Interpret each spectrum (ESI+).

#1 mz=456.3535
strong (>30%): 89.0599 [C4H9O2+] 133.0861 [C6H13O3+]
medium (5-30%): 117.0911 [C6H13O2+] 157.1590 [C10H21O+] 177.1124 [C8H17O4+] 201.1851 [C12H25O2+] 245.2115 [C14H29O3+] 327.2019 [C14H31O8+ (C8H19N lost)] 439.3272 [C22H47O8+ (NH3 lost)]
weak (<5%): 87.0443 95.0857 107.0703 113.1326 [C8H17+] 221.1383 283.1758 307.2252
Assignment: Likely formula C22H46O8 ([M+NH4]+, ion C22H50NO8+). Class: Organooxygen compounds. It comes off at 9.6 min.
Possible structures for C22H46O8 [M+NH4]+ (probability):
0.50 CCCCCCCCOCCOCCOCCOCCOCCOCCOCCO
0.07 CCCCC(CC)COCCOCCOCCOCCOCCOCCOCCO
0.43 other

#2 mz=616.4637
strong (>30%): 115.0755 [C6H11O2+] 117.0548 [C5H9O3+] 117.0912 [C6H13O2+] 175.1332 [C9H19O3+]
medium (5-30%): 89.0599 [C4H9O2+] 99.0806 [C6H11O+] 101.0962 [C6H13O+] 131.0704 [C6H11O3+] 133.0860 [C6H13O3+] 145.0862 [C7H13O3+] 233.1752 [C12H25O4+] 291.2170 [C15H31O5+]
weak (<5%): 81.0702 87.0443 [C4H7O2+] 97.0650 [C6H9O+] 157.1225 [C9H17O2+] 159.1382 599.4382
Assignment: [M+NH4]+ of C30H62O11: PPG (10), CC(O)COC(C)COC(C)COC(C)COC(C)COC(C)COC(C)COC(C)COC(C)COC(C)CO, or an isomer much like it. Class: Organooxygen compounds. It comes off at 9.3 min.
Possible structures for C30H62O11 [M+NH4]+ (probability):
0.46 PPG (10), CC(O)COC(C)COC(C)COC(C)COC(C)COC(C)COC(C)COC(C)COC(C)COC(C)CO
0.10 CC(O)COC(C)COC(C)COC(C)COC(C)COCC(C)OCC(C)OCC(C)OCC(C)OCC(C)O
0.44 other

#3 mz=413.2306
strong (>30%): 89.0599 [C4H9O2+] 98.9843 [H4O4P+] 101.0963 [C6H13O+] 143.0106 [C2H8O5P+] 243.0997 [C8H20O6P+ (C10H18O2 lost)] 343.1887 [C14H32O7P+ (C4H6O lost)]
medium (5-30%): 81.0702 [C6H9+] 83.0858 [C6H11+] 95.0857 [C7H11+] 107.0857 [C8H11+] 109.1013 [C8H13+] 115.0755 [C6H11O2+] 119.0857 [C9H11+] 121.1014 [C9H13+] 125.0000 [C2H6O4P+] 133.0861 [C6H13O3+] 199.0735 [C6H16O5P+] 413.2336 [precursor]
Assignment: Likely formula C18H37O8P ([M+H]+, ion C18H38O8P+). Class: Organic phosphoric acids and derivatives. It comes off at 9.4 min.

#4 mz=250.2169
strong (>30%): 135.1170 [C10H15+ (C6H13NO lost)] 208.2063 [C14H26N+ (C2H2O lost)] 209.1902 [C14H25O+ (C2H3N lost)] 250.2169 [precursor]
medium (5-30%): 83.0858 [C6H11+ (C10H17NO lost)] 93.0700 [C7H9+ (C9H19NO lost)] 95.0856 [C7H11+ (C9H17NO lost)] 107.0857 [C8H11+ (C8H17NO lost)] 109.1013 [C8H13+ (C8H15NO lost)] 121.1014 [C9H13+ (C7H15NO lost)] 138.0914 [C8H12NO+ (C8H16 lost)] 149.1326 [C11H17+ (C5H11NO lost)] 152.1436 [C10H18N+ (C6H10O lost)] 153.1275 [C10H17O+ (C6H11N lost)] 191.1796 [C14H23+ (C2H5NO lost)] 209.1553 232.1778
weak (<5%): 218.1249
Assignment: The ion is C16H28NO+. It comes off at 9.5 min.

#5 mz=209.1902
strong (>30%): 95.0856 [C7H11+ (C7H14O lost)] 107.0857 [C8H11+ (C6H14O lost)] 125.0963 [C8H13O+ (C6H12 lost)] 135.1169 [C10H15+ (C4H10O lost)] 153.1276 [C10H17O+ (C4H8 lost)] 209.1903 [precursor]
medium (5-30%): 81.0701 [C6H9+ (C8H16O lost)] 83.0858 [C6H11+ (C8H14O lost)] 85.1014 [C6H13+ (C8H12O lost)] 93.0700 [C7H9+ (C7H16O lost)] 109.1013 [C8H13+ (C6H12O lost)] 111.0806 [C7H11O+ (C7H14 lost)] 121.1013 [C9H13+ (C5H12O lost)] 149.0963 149.1327 [C11H17+ (C3H8O lost)] 163.1483 [C12H19+ (C2H6O lost)] 167.1432 [C11H19O+ (C3H6 lost)] 191.1797 [C14H23+ (H2O lost)]
Assignment: The ion is C14H25O+. It comes off at 9.5 min.

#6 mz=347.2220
strong (>30%): 315.1960 [C20H27O3+ (CH4O lost)]
medium (5-30%): 93.0700 [C7H9+] 95.0856 [C7H11+] 107.0856 [C8H11+] 109.1013 [C8H13+] 121.1013 [C9H13+] 129.0183 [C5H5O4+] 161.0963 [C11H13O+ (C10H18O3 lost)] 195.1170 213.1277 [C15H17O+ (C6H14O3 lost)] 241.1955 [C18H25+ (C3H6O4 lost)] 251.1797 [C19H23+ (C2H8O4 lost)] 269.1902 [C19H25O+ (C2H6O3 lost)] 297.1851 [C20H25O2+ (CH6O2 lost)] 301.2159 [C20H29O2+ (CH2O2 lost)] 317.2115 [C20H29O3+ (CH2O lost)] 347.2219 [precursor]
weak (<5%): 189.1275 [C13H17O+ (C8H14O3 lost)]
Assignment: Likely formula C21H30O4 ([M+H]+, ion C21H31O4+). It comes off at 9.6 min.

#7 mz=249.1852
strong (>30%): 161.0962 [C11H13O+ (C5H12O lost)] 231.1746 [C16H23O+ (H2O lost)] 249.1852 [precursor]
medium (5-30%): 133.1013 [C10H13+ (C6H12O2 lost)] 147.1169 [C11H15+ (C5H10O2 lost)] 175.1118 [C12H15O+ (C4H10O lost)] 189.1276 [C13H17O+ (C3H8O lost)] 189.1638 [C14H21+ (C2H4O2 lost)] 191.1431 [C13H19O+ (C3H6O lost)] 213.1639 [C16H21+ (2 H2O lost)]
weak (<5%): 119.0856 [C9H11+ (C7H14O2 lost)] 131.0856 157.1013 171.1169 173.1326 [C13H17+ (C3H8O2 lost)] 185.1326 187.1483 207.1382
Assignment: Likely formula C16H24O2 ([M+H]+, ion C16H25O2+). It comes off at 9.1 min.
Possible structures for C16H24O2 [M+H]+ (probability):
0.13 CC1=C2CC3CC(CO)C(C)C2(CC1=O)C3(C)C
0.08 CCCC1CCC2=C(CCC3(C)C2=CCC3O)O1
0.04 CC1(C)CCCC2(C)C1=CC(=O)C1(C)OCCC21
0.75 other

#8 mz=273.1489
strong (>30%): 255.1383 [C17H19O2+ (H2O lost)] 273.1490 [precursor]
medium (5-30%): 135.0806 [C9H11O+ (C8H10O2 lost)] 157.1014 [C12H13+ (C5H8O3 lost)] 227.1435 [C16H19O+ (CH2O2 lost)]
weak (<5%): 93.0700 95.0856 107.0856 109.0649 119.0856 121.1013 131.0856 137.0963 145.1013 171.1169 213.1277 [C15H17O+ (C2H4O2 lost)] 240.1147 245.1676
Assignment: The ion is C17H21O3+. It comes off at 9.4 min.

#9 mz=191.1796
strong (>30%): 135.1169 [C10H15+ (C4H8 lost)] 191.1794 [precursor]
medium (5-30%): 83.0857 [C6H11+ (C8H12 lost)] 91.0543 [C7H7+ (C7H16 lost)] 93.0700 [C7H9+ (C7H14 lost)] 95.0856 [C7H11+ (C7H12 lost)] 107.0856 [C8H11+ (C6H12 lost)] 109.1013 [C8H13+ (C6H10 lost)] 119.0856 [C9H11+ (C5H12 lost)] 121.1013 [C9H13+ (C5H10 lost)] 133.1013 [C10H13+ (C4H10 lost)] 149.1326 [C11H17+ (C3H6 lost)]
weak (<5%): 81.0701 97.1013 105.0700 [C8H9+ (C6H14 lost)] 121.0650 131.0856 145.1013
Assignment: The ion is C14H23+. It comes off at 9.4 min.

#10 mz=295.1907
strong (>30%): 85.0286 [C4H5O2+] 101.0234 [C4H5O3+ (C13H22O lost)] 175.1119 [C12H15O+ (C5H12O3 lost)] 193.1225 [C12H17O2+ (C5H10O2 lost)] 221.1175 [C13H17O3+ (C4H10O lost)]
medium (5-30%): 81.0701 [C6H9+] 83.0857 [C6H11+] 95.0856 [C7H11+] 119.0856 [C9H11+ (C8H16O4 lost)] 121.1013 [C9H13+ (C8H14O4 lost)] 133.1013 [C10H13+ (C7H14O4 lost)] 139.1119 [C9H15O+ (C8H12O3 lost)] 161.0963 [C11H13O+ (C6H14O3 lost)] 165.0549 [C9H9O3+ (C8H18O lost)] 179.1068 [C11H15O2+ (C6H12O2 lost)] 203.1068 239.1280 [C13H19O4+ (C4H8 lost)] 295.1923 [precursor]
Assignment: Likely formula C17H26O4 ([M+H]+, ion C17H27O4+). It comes off at 9.6 min.

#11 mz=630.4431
strong (>30%): 131.0705 [C6H11O3+]
medium (5-30%): 103.0755 [C5H11O2+] 117.0912 [C6H13O2+] 189.1125 [C9H17O4+]
weak (<5%): 115.0755 117.0549 175.1333 [C9H19O3+]
Assignment: Likely formula C30H60O12 ([M+NH4]+, ion C30H64NO12+). It comes off at 9.1 min.
Possible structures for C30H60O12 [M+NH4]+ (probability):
0.09 CC(O)COC(C)COC(C)COC(C)COC(C)COC(C)COC(C)COC(C)COC(C)COC(C)C(=O)O (in silico)
0.06 CC(O)COC(C)COC(C)COC(C)COC(C)COC(C)COC(C)COC(C)COC(C)COCCC(=O)O
0.85 other

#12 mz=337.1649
strong (>30%): 81.0702 [C6H9+] 93.0700 [C7H9+] 95.0856 [C7H11+] 101.0598 [C5H9O2+] 105.0699 [C8H9+] 107.0857 [C8H11+] 109.1013 [C8H13+] 119.0857 [C9H11+] 121.1013 [C9H13+] 123.1169 [C9H15+] 129.0548 [C6H9O3+] 133.1013 [C10H13+] 145.1013 [C11H13+ (C7H12O6 lost)] 147.1170 [C11H15+ (C7H10O6 lost)] 231.1019 [C14H15O3+ (C4H10O3 lost)] 259.1703 [C17H23O2+ (CH2O4 lost)] 277.1444 [C16H21O4+ (C2H4O2 lost)] 287.1648
Assignment: The ion is C18H25O6+. It comes off at 9.6 min.

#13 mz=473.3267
strong (>30%): 95.0857 [C7H11+] 107.0857 [C8H11+] 109.1014 [C8H13+] 119.0857 [C9H11+] 121.1013 [C9H13+] 133.1014 [C10H13+] 135.1169 [C10H15+] 145.1013 [C11H13+] 149.0964 [C10H13O+] 159.1171 [C12H15+] 173.1328 [C13H17+] 185.1327 [C14H17+] 187.1484 [C14H19+] 219.1382 [C14H19O2+] 427.3219 [C28H43O3+ (CH2O2 lost)] 437.3089 455.3237 473.3261 [precursor]
Assignment: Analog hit: Platanic acid | CC(=O)C1CCC2(C(=O)O)CCC3(C)C(CCC4C5(C)CCC(O)C(C)(C)C5CCC43C)C12 | [M+H]+ | delta +13.9793 | +O -H2. (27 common, 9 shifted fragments) Ion C29H45O5+, neutral C29H44O5. Likely change: CH2 oxidized to a carbonyl. Treat the relationship as a lead only. It comes off at 9.2 min.

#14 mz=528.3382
strong (>30%): 145.0861 [C7H13O3+]
medium (5-30%): 87.0442 [C4H7O2+] 89.0598 [C4H9O2+] 117.0547 [C5H9O3+] 131.0704 [C6H11O3+] 133.0860 [C6H13O3+]
weak (<5%): 97.1013 117.0911 [C6H13O2+] 203.1278 327.2015
Assignment: Likely formula C24H46O11 ([M+NH4]+, ion C24H50NO11+). It comes off at 9.3 min.
Possible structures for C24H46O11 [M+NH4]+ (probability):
0.13 C=CCOCCOCCOCCOCCOCCOCCOCCOCCOCCC(=O)OCC
0.12 CCOC(=O)CCOCCOCCOCCOCCOCCOCCOCCOC1CCCCO1
0.75 other

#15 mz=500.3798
strong (>30%): 89.0599 [C4H9O2+] 133.0861 [C6H13O3+]
medium (5-30%): 87.0442 [C4H7O2+] 117.0911 [C6H13O2+] 131.0705 [C6H11O3+] 177.1125 [C8H17O4+] 201.1851 [C12H25O2+] 371.2281 [C16H35O9+ (C8H19N lost)] 483.3531 [C24H51O9+ (NH3 lost)]
weak (<5%): 95.0858 107.0705 113.1326 157.1592 221.1375 245.2116 [C14H29O3+] 283.1755
Assignment: Likely formula C24H50O9 ([M+NH4]+, ion C24H54NO9+). Class: Organooxygen compounds. It comes off at 9.6 min.
Possible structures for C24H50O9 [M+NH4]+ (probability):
0.47 CCCCCCCCOCCOCCOCCOCCOCCOCCOCCOCCO
0.05 CCCCC(CC)COCCOCCOCCOCCOCCOCCOCCOCCO
0.48 other

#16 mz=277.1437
strong (>30%): 231.1384 [C15H19O2+ (CH2O2 lost)] 241.1227 [C16H17O2+ (2 H2O lost)] 259.1333 [C16H19O3+ (H2O lost)] 277.1438 [precursor]
medium (5-30%): 93.0700 [C7H9+ (C9H12O4 lost)] 151.0756 [C9H11O2+ (C7H10O2 lost)] 157.1014 [C12H13+ (C4H8O4 lost)] 165.0913 [C10H13O2+ (C6H8O2 lost)] 171.1171 [C13H15+ (C3H6O4 lost)] 185.1328 [C14H17+ (C2H4O4 lost)] 189.0912 [C12H13O2+ (C4H8O2 lost)] 189.1275 [C13H17O+ (C3H4O3 lost)] 199.1120 [C14H15O+ (C2H6O3 lost)] 203.1069 [C13H15O2+ (C3H6O2 lost)] 213.1278 [C15H17O+ (CH2O2 + H2O lost)] 215.1071 [C14H15O2+ (C2H6O2 lost)] 217.1227 [C14H17O2+ (C2H4O2 lost)] 235.1696
Assignment: Likely formula C16H20O4 ([M+H]+, ion C16H21O4+). It comes off at 9.0 min.
Possible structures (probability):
0.21 CC1=C(C)C(=O)C(CCC2(C)CCC(=O)O2)=C(C)C1=O as [M+H]+
0.16 CC(=CCC1=C(C)C(=O)C(C)=C(C)C1=O)CCC(=O)O as [M+H]+
0.07 Tocopheronic acid, CC1=C(C)C(=O)C(CCC(C)(O)CCC(=O)O)=C(C)C1=O as [M+H-H2O]+
0.56 other

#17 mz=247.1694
strong (>30%): 145.1014 [C11H13+ (C5H10O2 lost)] 159.1171 [C12H15+ (C4H8O2 lost)] 173.0964 [C12H13O+ (C4H10O lost)] 173.1328 [C13H17+ (C3H6O2 lost)] 187.1121 [C13H15O+ (C3H8O lost)] 187.1483 [C14H19+ (C2H4O2 lost)] 215.1075 217.1592 [C15H21O+ (CH2O lost)] 229.1229 247.1699 [precursor]
medium (5-30%): 105.0700 [C8H9+ (C8H14O2 lost)] 119.0858 [C9H11+ (C7H12O2 lost)] 131.0857 [C10H11+ (C6H12O2 lost)] 159.0808 [C11H11O+ (C5H12O lost)] 169.1014 [C13H13+ (C3H10O2 lost)] 201.1277 [C14H17O+ (C2H6O lost)] 215.1430 [C15H19O+ (CH4O lost)] 229.1584 [C16H21O+ (H2O lost)]
Assignment: The ion is C16H23O2+. It comes off at 9.1 min.

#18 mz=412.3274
strong (>30%): 89.0599 [C4H9O2+] 133.0861 [C6H13O3+]
medium (5-30%): 177.1126 [C8H17O4+] 201.1850 [C12H25O2+] 283.1756 [C12H27O7+ (C8H19N lost)] 395.3007 [C20H43O7+ (NH3 lost)]
weak (<5%): 81.0701 87.0442 95.0857 107.0704 107.0856 109.1014 113.1327 117.0912 119.0857 157.1590 [C10H21O+] 239.1485 245.2115
Assignment: Likely formula C20H42O7 ([M+NH4]+, ion C20H46NO7+). Class: Organooxygen compounds. It comes off at 9.6 min.
Possible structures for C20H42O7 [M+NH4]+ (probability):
0.38 CCCCCCCCOCCOCCOCCOCCOCCOCCO
0.04 CCCCC(CC)COCCOCCOCCOCCOCCOCCO
0.58 other

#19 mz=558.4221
strong (>30%): 89.0599 [C4H9O2+] 103.0755 [C5H11O2+] 115.1120 [C7H15O+] 117.0548 [C5H9O3+] 117.0912 [C6H13O2+] 131.0705 [C6H11O3+] 133.0860 [C6H13O3+] 159.1383 [C9H19O2+]
medium (5-30%): 87.0443 [C4H7O2+] 87.0807 [C5H11O+] 101.0599 [C5H9O2+] 101.0963 [C6H13O+] 115.0755 [C6H11O2+] 131.1069 [C7H15O2+] 145.1226 [C8H17O2+] 147.1018 [C7H15O3+] 173.1539 [C10H21O2+] 178.0866 [C10H12NO2+]
Assignment: Likely formula C27H56O10 ([M+NH4]+, ion C27H60NO10+). Class: Organooxygen compounds. It comes off at 9.4 min.
Possible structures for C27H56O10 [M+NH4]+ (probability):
0.11 CCCCCOCCOCCOCCOCCOCCOCCOCCOCCOCCOCCCC
0.89 other

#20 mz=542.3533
strong (>30%): 131.0705 [C6H11O3+] 145.0862 [C7H13O3+]
medium (5-30%): 87.0443 [C4H7O2+] 89.0600 [C4H9O2+] 103.0755 [C5H11O2+] 117.0549 [C5H9O3+] 117.0912 [C6H13O2+] 133.0862 [C6H13O3+]
weak (<5%): 81.0701 83.0859 85.0651 95.0856 97.1013 101.0599 [C5H9O2+] 115.0756 175.1330 183.1381 189.1125
Assignment: Likely formula C25H48O11 ([M+NH4]+, ion C25H52NO11+). It comes off at 9.2 min.

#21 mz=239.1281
strong (>30%): 123.0441 [C7H7O2+ (C6H12O2 lost)] 179.1067 [C11H15O2+ (C2H4O2 lost)] 239.1278 [precursor]
medium (5-30%): 81.0337 [C5H5O+ (C8H14O3 lost)] 161.1326 [C12H17+ (CH2O4 lost)] 207.1018 [C12H15O3+ (CH4O lost)]
weak (<5%): 81.0701 95.0856 105.0700 109.0285 109.1013 119.0856 121.1012 133.1012 147.1169 189.1275 207.1379
Assignment: Likely formula C13H18O4 ([M+H]+, ion C13H19O4+). It comes off at 9.5 min.

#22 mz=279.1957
strong (>30%): 247.1697 [C16H23O2+ (CH4O lost)]
medium (5-30%): 81.0701 [C6H9+ (C11H18O3 lost)] 95.0856 [C7H11+ (C10H16O3 lost)] 107.0857 [C8H11+ (C9H16O3 lost)] 109.1014 [C8H13+ (C9H14O3 lost)] 119.0857 [C9H11+ (C8H16O3 lost)] 131.0857 [C10H11+ (C7H16O3 lost)] 145.1013 [C11H13+ (C6H14O3 lost)] 159.1171 [C12H15+ (C5H12O3 lost)] 173.1328 [C13H17+ (C4H10O3 lost)] 191.1068 [C12H15O2+ (C5H12O lost)] 201.1639 [C15H21+ (C2H6O3 lost)] 205.1225 [C13H17O2+ (C4H10O lost)] 205.1590 [C14H21O+ (C3H6O2 lost)] 219.1384 [C14H19O2+ (C3H8O lost)] 219.1734 247.1332 279.1958 [precursor]
Assignment: The ion is C17H27O3+. It comes off at 9.1 min.

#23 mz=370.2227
strong (>30%): 117.0548 [C5H9O3+] 143.1069 [C8H15O2+] 275.1647 [C17H23O3+ (C2H9NO3 lost)] 335.1860 [C19H27O5+ (H2O + NH3 lost)]
medium (5-30%): 81.0702 [C6H9+] 93.0700 [C7H9+] 95.0856 [C7H11+] 97.1013 [C7H13+] 98.9843 107.0856 [C8H11+] 109.1014 [C8H13+] 191.1069 [C12H15O2+ (C7H17NO4 lost)] 251.1274 [C14H19O4+ (C5H13NO2 lost)] 255.2110 257.1543 [C17H21O2+ (C2H11NO4 lost)] 317.2118 335.2201
weak (<5%): 121.1012 [C9H13+]
Assignment: Likely formula C19H28O6 ([M+NH4]+, ion C19H32NO6+). It comes off at 9.3 min.

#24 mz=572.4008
strong (>30%): 117.0912 [C6H13O2+] 131.0705 [C6H11O3+] 145.0862 [C7H13O3+]
medium (5-30%): 87.0442 [C4H7O2+] 89.0599 [C4H9O2+] 103.0755 [C5H11O2+] 117.0549 [C5H9O3+] 125.0964 [C8H13O+] 133.0861 [C6H13O3+] 157.1226 [C9H17O2+] 175.1333 [C9H19O3+] 189.1122 [C9H17O4+]
weak (<5%): 83.0859 97.1014 [C7H13+] 115.0756 [C6H11O2+] 129.0911 [C7H13O2+] 177.1124 [C8H17O4+] 233.1745 [C12H25O4+]
Assignment: Likely formula C27H54O11 ([M+NH4]+, ion C27H58NO11+). It comes off at 9.1 min.

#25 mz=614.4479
strong (>30%): 115.0756 [C6H11O2+] 117.0912 [C6H13O2+]
medium (5-30%): 97.0650 [C6H9O+] 117.0548 [C5H9O3+] 131.0704 [C6H11O3+] 175.1332 [C9H19O3+]
weak (<5%): 81.0702 87.0443 [C4H7O2+] 87.0806 89.0599 99.0806 [C6H11O+] 101.0963 133.0861 145.0861 157.1225 173.1178 [C9H17O3+] 233.1747
Assignment: Likely formula C30H60O11 ([M+NH4]+, ion C30H64NO11+). Class: Organooxygen compounds. It comes off at 9.4 min.
Possible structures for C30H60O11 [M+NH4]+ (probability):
0.14 CC(O)COC(C)COC(C)COC(C)COC(C)COC(C)COC(C)COC(C)COC(C)COCC1CO1 (in silico)
0.03 CC(CO)OCC(C)OCC(C)OCC(C)OCC(C)OCC(C)OCC(C)OCC(C)OCC(C)OCC1CO1 (in silico)
0.83 other

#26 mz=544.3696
strong (>30%): 117.0548 [C5H9O3+]
medium (5-30%): 85.1014 [C6H13+] 89.0599 [C4H9O2+] 115.0756 [C6H11O2+] 117.0911 [C6H13O2+] 133.0861 [C6H13O3+] 161.0811 [C7H13O4+] 173.1539 [C10H21O2+] 544.3723 [precursor]
weak (<5%): 87.0443 97.0649 101.0598 129.1275 [C8H17O+] 177.1124 217.1801
Assignment: Likely formula C25H50O11 ([M+NH4]+, ion C25H54NO11+). Class: Carboxylic acids and derivatives. It comes off at 9.3 min.
Possible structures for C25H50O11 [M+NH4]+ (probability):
0.49 CCCCCCOCCOCCOCCOCCOCCOCCOCCOCCOCC(=O)OC
0.14 CCCCCCOCCOCCOCCOCCOCCOCCOCCOCCOCCC(=O)O
0.37 other

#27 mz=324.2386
strong (>30%): 117.0548 [C5H9O3+]
medium (5-30%): 85.1014 [C6H13+] 89.0599 [C4H9O2+] 173.1539 [C10H21O2+ (C5H13NO4 lost)] 223.1180 [C9H19O6+ (C6H15N lost)]
weak (<5%): 87.0443 103.0755 147.1017 161.0811 163.0967 [C7H15O4+ (C8H19NO2 lost)] 307.2128
Assignment: Likely formula C15H30O6 ([M+NH4]+, ion C15H34NO6+). It comes off at 9.4 min.
Possible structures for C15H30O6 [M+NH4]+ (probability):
0.22 methyl 2-[2-[2-(2-hexoxyethoxy)ethoxy]ethoxy]acetate, CCCCCCOCCOCCOCCOCC(=O)OC (in silico)
0.78 other

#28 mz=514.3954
strong (>30%): 131.1069 [C7H15O2+]
medium (5-30%): 81.0702 [C6H9+] 89.0599 [C4H9O2+] 93.0699 [C7H9+] 95.0857 [C7H11+] 101.0963 [C6H13O+] 103.0754 [C5H11O2+] 107.0856 [C8H11+] 115.0756 [C6H11O2+] 117.0548 [C5H9O3+] 117.0913 [C6H13O2+] 119.0858 [C9H11+] 121.1016 [C9H13+] 149.0963 [C10H13O+] 159.1169 [C12H15+] 171.1383 [C10H19O2+] 175.1329 [C9H19O3+] 189.1486 [C10H21O3+]
Assignment: Likely formula C25H52O9 ([M+NH4]+, ion C25H56NO9+). Class: Organooxygen compounds. It comes off at 9.2 min.

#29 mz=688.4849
strong (>30%): 131.0705 [C6H11O3+]
medium (5-30%): 103.0755 [C5H11O2+] 117.0912 [C6H13O2+] 175.1332 [C9H19O3+] 189.1123 [C9H17O4+]
weak (<5%): 115.0755 117.0549
Assignment: Likely formula C33H66O13 ([M+NH4]+, ion C33H70NO13+). It comes off at 9.5 min.
Possible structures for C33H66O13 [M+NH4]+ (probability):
0.12 CC(O)COC(C)COC(C)COC(C)COC(C)COC(C)COC(C)COC(C)COC(C)COC(C)COC(C)C(=O)O (in silico)
0.06 CC(O)COC(C)COC(C)COC(C)COC(C)COC(C)COC(C)COC(C)COC(C)COC(C)COCCC(=O)O
0.82 other

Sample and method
Source given for the study: environmental samples
MS platform: Q Exactive
Preparation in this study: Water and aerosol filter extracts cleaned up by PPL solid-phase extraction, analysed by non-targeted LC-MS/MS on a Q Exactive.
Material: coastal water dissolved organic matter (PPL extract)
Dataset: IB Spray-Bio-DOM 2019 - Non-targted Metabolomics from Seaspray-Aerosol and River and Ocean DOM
